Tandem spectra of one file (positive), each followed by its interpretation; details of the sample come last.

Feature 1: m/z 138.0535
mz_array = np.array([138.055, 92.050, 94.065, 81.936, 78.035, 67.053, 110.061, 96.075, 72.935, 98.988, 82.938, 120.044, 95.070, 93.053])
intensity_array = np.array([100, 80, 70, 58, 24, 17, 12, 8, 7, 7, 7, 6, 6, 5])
label = ["C7H8NO2+ precursor", "C6H6N+ loss of CH2O2", "C6H8N+ loss of CO2", "", "C5H4N+ loss of C2H4O2", "C5H7+ loss of C2HNO2", "", "", "", "", "", "C7H6NO+ loss of H2O", "", ""]
Call: The ion is C7H8NO2+. Likely class: Pyridines and derivatives. (p = 1.00). RT 0.1 min.

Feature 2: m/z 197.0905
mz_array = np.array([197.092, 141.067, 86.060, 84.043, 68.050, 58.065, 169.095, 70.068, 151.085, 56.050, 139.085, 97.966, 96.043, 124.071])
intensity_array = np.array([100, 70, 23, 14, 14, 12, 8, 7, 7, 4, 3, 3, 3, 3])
label = ["C9H13N2O3+ precursor", "C6H9N2O2+ loss of C3H4O", "C4H8NO+", "C4H6NO+", "C4H6N+", "C3H8N+", "", "", "C8H11N2O+ loss of CH2O2", "C3H6N+", "C7H11N2O+ loss of C2H2O2", "", "C5H6NO+", ""]
Call: The ion is C9H13N2O3+. (p = 0.99). RT 0.8 min.
Ranked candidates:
- CC=C1NC(=O)C2CC(O)CN2C1=O as [M+H]+ (in silico), p=11%
- O=C1NC(CCO)C(=O)N2CC(O)CC12 as [M+H-H2O]+, p=5%
- something else, p=84%

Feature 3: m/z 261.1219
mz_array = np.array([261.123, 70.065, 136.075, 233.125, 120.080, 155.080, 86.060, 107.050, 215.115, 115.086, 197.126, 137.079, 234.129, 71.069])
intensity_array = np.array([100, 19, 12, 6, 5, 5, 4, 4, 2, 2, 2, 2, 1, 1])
label = ["C14H17N2O3+ precursor", "C4H8N+", "C8H10NO+", "C13H17N2O2+ loss of CO", "", "C7H11N2O2+", "", "C7H7O+", "", "", "", "", "", ""]
Call: Formula C14H16N2O3, ion [M+H]+. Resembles cyclo(tyrosyl-prolyl) (O=C1C(Cc2ccc(O)cc2)N=C(O)C2CCCN12) but not peak for peak; possibly an isomer. (Carboxylic acids and derivatives). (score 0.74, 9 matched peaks). RT 0.9 min.

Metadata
Organism or sample type: Antarctic bacteria
Mass spectrometer: Agilent QTOF
Sample: treatment: sodium nitroprusside (SNP)
Dataset: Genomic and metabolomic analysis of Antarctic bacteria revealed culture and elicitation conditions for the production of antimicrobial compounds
